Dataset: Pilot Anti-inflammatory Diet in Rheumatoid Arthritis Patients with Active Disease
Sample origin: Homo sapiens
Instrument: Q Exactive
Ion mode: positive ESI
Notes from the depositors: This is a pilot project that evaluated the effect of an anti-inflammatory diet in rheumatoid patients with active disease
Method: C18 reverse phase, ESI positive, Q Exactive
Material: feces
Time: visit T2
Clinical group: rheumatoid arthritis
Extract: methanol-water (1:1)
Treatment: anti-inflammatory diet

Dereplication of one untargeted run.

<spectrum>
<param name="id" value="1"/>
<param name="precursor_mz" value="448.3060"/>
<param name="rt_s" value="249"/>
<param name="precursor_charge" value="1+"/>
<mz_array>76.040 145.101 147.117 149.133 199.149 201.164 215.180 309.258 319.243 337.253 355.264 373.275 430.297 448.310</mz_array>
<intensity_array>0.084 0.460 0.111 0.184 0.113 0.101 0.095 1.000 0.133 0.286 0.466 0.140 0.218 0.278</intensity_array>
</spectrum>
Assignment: Ion formula C26H42NO5+; adduct and structure open. Likely class: Steroids and steroid derivatives. Confidence 1.00.

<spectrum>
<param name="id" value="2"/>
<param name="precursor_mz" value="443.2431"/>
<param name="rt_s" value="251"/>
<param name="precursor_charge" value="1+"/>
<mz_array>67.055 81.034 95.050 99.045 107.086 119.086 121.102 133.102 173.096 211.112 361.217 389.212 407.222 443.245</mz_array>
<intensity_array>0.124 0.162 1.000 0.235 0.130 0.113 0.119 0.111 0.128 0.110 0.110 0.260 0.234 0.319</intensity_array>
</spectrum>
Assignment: Ion formula C26H35O6+; adduct and structure open. Confidence 1.00.

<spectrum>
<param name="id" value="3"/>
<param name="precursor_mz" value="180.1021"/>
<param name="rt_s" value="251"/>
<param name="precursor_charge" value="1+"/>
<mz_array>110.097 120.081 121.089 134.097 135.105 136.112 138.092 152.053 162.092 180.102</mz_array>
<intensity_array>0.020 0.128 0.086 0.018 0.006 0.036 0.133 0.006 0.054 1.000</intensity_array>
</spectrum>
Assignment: Ion formula C10H14NO2+; adduct and structure open. Confidence 0.99.

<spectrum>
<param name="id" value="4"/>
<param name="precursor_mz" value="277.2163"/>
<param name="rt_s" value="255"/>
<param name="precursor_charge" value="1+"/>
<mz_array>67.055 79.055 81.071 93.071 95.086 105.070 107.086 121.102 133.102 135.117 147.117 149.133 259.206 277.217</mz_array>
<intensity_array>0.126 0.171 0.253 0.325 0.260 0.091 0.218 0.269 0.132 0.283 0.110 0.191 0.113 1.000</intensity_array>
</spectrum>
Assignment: Lipid FA 18:3;O (C18H30O3, [M+H-H2O]+), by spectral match. Only the carbons, unsaturation and extra oxygens of the chain are known. Compound class: fatty acid.

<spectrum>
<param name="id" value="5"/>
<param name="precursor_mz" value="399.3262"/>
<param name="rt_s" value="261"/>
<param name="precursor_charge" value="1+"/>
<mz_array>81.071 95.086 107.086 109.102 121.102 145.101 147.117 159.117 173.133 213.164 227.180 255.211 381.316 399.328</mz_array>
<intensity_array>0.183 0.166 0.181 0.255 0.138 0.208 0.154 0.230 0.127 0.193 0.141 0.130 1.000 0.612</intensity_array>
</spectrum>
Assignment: Ion formula C27H43O2+; adduct and structure open. Likely class: Steroids and steroid derivatives. Confidence 1.00.

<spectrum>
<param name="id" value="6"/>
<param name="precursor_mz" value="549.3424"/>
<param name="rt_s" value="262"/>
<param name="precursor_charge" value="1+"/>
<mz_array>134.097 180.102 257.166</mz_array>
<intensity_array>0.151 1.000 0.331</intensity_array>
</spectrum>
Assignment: No confident match or formula.

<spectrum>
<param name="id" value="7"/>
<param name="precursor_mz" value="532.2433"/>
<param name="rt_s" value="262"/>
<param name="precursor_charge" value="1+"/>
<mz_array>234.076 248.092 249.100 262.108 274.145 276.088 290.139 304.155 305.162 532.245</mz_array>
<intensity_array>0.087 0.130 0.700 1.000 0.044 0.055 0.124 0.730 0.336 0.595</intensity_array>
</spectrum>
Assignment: Unassigned.

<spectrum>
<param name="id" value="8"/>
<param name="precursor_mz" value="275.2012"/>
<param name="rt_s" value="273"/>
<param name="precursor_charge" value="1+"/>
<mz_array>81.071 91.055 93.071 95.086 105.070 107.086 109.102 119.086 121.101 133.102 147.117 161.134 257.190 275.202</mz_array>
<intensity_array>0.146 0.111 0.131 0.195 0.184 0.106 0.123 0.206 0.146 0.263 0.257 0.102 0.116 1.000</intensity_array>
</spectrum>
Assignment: Ion formula C18H27O2+; adduct and structure open. Likely class: Fatty Acyls. Confidence 1.00.

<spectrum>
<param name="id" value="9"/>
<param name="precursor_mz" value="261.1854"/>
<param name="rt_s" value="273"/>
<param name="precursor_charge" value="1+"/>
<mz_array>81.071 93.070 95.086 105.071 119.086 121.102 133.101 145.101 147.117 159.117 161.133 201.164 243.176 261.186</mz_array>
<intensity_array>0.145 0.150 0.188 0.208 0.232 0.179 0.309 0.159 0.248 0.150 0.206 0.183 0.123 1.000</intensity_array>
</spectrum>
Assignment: Ion formula C17H25O2+; adduct and structure open. Confidence 1.00.

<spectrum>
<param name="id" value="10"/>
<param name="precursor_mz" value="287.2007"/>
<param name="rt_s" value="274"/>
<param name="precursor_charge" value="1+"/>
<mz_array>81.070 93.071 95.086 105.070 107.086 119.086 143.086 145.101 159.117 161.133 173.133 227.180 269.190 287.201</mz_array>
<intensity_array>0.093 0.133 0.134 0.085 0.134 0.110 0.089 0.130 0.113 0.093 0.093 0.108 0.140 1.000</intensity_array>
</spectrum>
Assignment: Ion formula C19H27O2+; adduct and structure open. Confidence 1.00.

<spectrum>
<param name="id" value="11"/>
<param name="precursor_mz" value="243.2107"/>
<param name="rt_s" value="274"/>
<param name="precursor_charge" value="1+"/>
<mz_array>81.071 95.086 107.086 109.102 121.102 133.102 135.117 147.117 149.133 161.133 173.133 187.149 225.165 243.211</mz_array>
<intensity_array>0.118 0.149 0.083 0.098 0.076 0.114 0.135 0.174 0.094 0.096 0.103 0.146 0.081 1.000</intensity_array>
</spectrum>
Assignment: Ion formula C18H27+; adduct and structure open. Confidence 1.00.

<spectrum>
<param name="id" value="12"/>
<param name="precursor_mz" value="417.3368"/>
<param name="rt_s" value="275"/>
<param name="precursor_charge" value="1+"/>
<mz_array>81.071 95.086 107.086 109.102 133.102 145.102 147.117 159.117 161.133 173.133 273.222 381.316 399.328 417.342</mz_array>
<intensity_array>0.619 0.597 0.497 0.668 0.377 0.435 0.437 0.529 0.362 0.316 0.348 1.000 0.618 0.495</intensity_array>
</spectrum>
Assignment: Ion formula C27H45O3+; adduct and structure open. Likely class: Steroids and steroid derivatives. Confidence 1.00.

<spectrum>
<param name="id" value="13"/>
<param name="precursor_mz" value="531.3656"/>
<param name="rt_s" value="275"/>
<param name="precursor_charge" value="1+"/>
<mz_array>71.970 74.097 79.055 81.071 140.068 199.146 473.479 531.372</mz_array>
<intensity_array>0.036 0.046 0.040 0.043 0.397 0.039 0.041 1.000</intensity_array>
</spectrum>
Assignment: Not annotated.

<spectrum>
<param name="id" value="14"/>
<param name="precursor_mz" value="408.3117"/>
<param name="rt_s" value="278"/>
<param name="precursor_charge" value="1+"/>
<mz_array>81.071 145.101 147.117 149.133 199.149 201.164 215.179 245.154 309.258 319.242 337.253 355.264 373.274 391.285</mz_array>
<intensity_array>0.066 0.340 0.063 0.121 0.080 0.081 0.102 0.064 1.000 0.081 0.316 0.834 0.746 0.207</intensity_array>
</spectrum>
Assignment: Tentative: 12-Ketolithocholic acid (C24H38O4, [M+NH4]+), CC(CCC(=O)O)C1CCC2C3CCC4CC(O)CCC4(C)C3CC(=O)C12C, or a close isomer. Class: Lipids and lipid-like molecules / Steroids and steroid derivatives.

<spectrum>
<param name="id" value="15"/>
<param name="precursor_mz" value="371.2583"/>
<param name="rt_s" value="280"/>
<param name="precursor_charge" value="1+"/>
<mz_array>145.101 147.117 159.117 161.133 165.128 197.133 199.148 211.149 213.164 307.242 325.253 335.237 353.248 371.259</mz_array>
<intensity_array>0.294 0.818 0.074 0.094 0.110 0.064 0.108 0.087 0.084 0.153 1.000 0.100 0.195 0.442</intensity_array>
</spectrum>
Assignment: Ion formula C24H35O3+; adduct and structure open. Likely class: Steroids and steroid derivatives. May be an in-source fragment. Confidence 1.00.

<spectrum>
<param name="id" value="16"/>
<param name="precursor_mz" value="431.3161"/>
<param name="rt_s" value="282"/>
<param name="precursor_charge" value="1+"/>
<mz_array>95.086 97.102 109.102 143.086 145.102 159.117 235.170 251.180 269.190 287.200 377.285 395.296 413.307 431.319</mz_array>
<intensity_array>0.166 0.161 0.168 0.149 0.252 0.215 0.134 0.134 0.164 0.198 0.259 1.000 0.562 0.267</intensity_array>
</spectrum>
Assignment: Ion formula C27H43O4+; adduct and structure open. Likely class: Steroids and steroid derivatives. Confidence 1.00.

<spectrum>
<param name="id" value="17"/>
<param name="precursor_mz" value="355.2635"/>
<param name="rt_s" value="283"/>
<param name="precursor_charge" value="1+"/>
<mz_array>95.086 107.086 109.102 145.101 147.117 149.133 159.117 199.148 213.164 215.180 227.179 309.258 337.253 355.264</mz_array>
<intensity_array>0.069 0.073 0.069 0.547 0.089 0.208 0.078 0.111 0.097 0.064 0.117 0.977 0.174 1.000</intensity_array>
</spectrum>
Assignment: Ion formula C24H35O2+; adduct and structure open. Likely class: Steroids and steroid derivatives. May be an in-source fragment. Confidence 1.00.

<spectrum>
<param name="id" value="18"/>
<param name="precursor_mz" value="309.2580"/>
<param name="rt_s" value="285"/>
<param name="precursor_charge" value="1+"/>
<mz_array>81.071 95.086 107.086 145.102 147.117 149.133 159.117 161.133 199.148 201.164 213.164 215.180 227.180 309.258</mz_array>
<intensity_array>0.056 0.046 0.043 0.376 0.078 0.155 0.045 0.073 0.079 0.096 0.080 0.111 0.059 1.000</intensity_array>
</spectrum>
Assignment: Ion formula C23H33+; adduct and structure open. May be an in-source fragment. Confidence 0.91.

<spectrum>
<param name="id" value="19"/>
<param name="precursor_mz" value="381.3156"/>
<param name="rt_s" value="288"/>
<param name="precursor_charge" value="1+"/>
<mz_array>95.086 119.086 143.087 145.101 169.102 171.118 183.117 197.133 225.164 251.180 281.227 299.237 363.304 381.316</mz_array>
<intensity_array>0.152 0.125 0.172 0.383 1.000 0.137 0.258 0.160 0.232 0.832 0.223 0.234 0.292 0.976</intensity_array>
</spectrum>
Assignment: Ion formula C27H41O+; adduct and structure open. Confidence 0.99.

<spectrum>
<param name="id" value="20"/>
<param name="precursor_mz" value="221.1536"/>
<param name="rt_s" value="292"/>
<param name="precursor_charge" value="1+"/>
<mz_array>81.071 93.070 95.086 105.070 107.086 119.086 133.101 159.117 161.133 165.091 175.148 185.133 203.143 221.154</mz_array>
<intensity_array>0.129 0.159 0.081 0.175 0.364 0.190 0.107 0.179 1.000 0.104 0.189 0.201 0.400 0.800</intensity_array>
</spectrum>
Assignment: Likely formula C14H20O2 ([M+H]+, ion C14H21O2+). Confidence 0.86.
